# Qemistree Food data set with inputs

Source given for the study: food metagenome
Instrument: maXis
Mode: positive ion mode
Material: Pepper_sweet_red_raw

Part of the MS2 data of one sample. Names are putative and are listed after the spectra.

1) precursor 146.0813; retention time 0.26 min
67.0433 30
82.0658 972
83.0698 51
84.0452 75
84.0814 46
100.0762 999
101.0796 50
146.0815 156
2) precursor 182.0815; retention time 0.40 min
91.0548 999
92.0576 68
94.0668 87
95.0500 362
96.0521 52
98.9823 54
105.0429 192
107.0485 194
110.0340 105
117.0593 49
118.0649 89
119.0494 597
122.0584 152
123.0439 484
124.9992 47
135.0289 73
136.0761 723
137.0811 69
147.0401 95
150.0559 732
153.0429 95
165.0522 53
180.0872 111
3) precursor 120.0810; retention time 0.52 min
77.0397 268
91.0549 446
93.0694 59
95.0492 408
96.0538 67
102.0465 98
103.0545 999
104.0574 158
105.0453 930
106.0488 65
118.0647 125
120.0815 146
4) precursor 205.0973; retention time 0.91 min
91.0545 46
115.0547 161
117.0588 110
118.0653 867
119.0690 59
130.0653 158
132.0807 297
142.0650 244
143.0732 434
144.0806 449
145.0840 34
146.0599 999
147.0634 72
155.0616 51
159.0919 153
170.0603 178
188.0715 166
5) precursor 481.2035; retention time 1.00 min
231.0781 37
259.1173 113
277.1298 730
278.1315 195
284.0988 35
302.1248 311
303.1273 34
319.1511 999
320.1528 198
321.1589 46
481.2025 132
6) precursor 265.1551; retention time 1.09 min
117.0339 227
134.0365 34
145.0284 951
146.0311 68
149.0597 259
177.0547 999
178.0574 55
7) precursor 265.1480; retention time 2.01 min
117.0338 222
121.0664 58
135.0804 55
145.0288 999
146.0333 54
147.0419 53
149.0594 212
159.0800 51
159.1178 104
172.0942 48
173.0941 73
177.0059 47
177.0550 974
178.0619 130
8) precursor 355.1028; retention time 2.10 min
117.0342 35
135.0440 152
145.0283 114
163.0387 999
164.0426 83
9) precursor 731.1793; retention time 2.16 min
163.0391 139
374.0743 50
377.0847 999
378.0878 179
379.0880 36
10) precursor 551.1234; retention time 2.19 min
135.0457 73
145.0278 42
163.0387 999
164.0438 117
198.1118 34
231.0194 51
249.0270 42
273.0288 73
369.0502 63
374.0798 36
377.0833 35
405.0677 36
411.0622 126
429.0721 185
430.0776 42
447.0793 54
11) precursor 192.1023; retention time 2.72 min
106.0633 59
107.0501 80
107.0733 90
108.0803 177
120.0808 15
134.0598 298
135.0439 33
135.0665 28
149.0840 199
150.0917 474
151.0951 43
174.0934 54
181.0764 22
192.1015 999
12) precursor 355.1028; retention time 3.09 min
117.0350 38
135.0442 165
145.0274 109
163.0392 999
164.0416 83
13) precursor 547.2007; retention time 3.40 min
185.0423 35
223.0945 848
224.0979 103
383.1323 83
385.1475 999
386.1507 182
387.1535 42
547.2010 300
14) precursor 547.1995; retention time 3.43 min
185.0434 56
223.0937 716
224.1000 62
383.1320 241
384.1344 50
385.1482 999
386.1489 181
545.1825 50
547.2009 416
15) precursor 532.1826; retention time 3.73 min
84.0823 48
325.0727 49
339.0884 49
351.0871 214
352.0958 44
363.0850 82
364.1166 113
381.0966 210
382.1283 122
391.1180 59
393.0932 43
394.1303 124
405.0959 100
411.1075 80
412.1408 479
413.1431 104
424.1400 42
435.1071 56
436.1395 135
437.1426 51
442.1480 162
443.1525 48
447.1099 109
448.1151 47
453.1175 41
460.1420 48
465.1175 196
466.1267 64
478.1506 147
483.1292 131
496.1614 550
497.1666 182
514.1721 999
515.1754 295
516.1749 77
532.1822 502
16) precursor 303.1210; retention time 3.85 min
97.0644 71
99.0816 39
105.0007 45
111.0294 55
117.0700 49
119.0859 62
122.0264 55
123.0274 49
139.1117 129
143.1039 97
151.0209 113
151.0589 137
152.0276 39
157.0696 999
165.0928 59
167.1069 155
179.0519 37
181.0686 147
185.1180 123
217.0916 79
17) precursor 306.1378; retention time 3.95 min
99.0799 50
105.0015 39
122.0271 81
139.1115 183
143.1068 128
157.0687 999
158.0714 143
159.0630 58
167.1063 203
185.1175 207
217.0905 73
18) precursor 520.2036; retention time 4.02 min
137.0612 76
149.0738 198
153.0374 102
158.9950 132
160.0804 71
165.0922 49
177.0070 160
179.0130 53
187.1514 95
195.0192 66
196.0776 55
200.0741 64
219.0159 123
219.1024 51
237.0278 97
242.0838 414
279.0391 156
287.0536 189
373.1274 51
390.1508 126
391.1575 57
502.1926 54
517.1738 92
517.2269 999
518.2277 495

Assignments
1 (146.0813): Assigned ions: 100.0762 C5H10NO+, 84.0452 C4H6NO+, 82.0658 C5H8N+. Likely formula C6H11NO3 ([M+H]+, ion C6H12NO3+). Likely class: Carboxylic acids and derivatives.
Chance of each structure for C6H11NO3 [M+H]+: CN1CC(O)CC1C(=O)O 0.30; O=C(O)C1CCC(O)CN1 0.09; not listed 0.61
2 (182.0815): Composition C9H12NO3+; not identified further. Likely class: Carboxylic acids and derivatives.
3 (120.0810): Composition C8H10N+; not identified further.
4 (205.0973): Putatively Tryptophan (C11H12N2O2, [M+H]+): O=C(O)C(N)Cc1c[nH]c2ccccc12. Class: Organoheterocyclic compounds > Indoles and derivatives.
5 (481.2035): No annotation.
6 (265.1551): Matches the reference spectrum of Feruloylputrescine. Formula C14H20N2O3, ion [M+H]+, structure COc1cc(C=CC(=O)NCCCCN)ccc1O. (Phenylpropanoids and polyketides > Cinnamic acids and derivatives)
7 (265.1480): Not annotated.
8 (355.1028): Characteristic ions: 163.0387 caffeoyl acylium. Level 2: Chlorogenic Acid | C16H18O9 | [M+H]+ | O=C(C=Cc1ccc(O)c(O)c1)OC1CC(O)(C(=O)O)CC(O)C1O Could also be Cryptochlorogenic acid (O=C(C=Cc1ccc(O)c(O)c1)OC1C(O)CC(O)(C(=O)O)CC1O). Belongs to Organooxygen compounds.
9 (731.1793): Composition C32H36NaO18+; not identified further. Likely class: Organooxygen compounds.
10 (551.1234): Unassigned.
11 (192.1023): Composition C11H14NO2+; not identified further. Likely class: Pyridines and derivatives.
12 (355.1028): C16H18O9, seen as [M+H]+. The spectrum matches Chlorogenic Acid, O=C(C=Cc1ccc(O)c(O)c1)OC1CC(O)(C(=O)O)CC(O)C1O (MSI level 2). Could also be Cryptochlorogenic acid (O=C(C=Cc1ccc(O)c(O)c1)OC1C(O)CC(O)(C(=O)O)CC1O). Class: Organic oxygen compounds / Organooxygen compounds.
13 (547.2007): Likely formula C22H36O14 ([M+Na]+, ion C22H36NaO14+).
14 (547.1995): Likely formula C22H36O14 ([M+Na]+, ion C22H36NaO14+).
15 (532.1826): Fragments: 514.1721 C26H28NO10+, 496.1614 C26H26NO9+, 465.1175 C25H21O9+, 412.1408 C22H22NO7+, 381.0966 C21H17O7+, 351.0871 C20H15O6+. Composition C26H30NO11+; not identified further.
16 (303.1210): Unknown.
17 (306.1378): Fragment formulas: 185.1175 C10H17O3+, 167.1063 C10H15O2+, 157.0687 C8H13OS+, 139.1115 C9H15O+. Composition C13H24NO5S+; not identified further. Likely class: Carboxylic acids and derivatives.
18 (520.2036): Unknown.
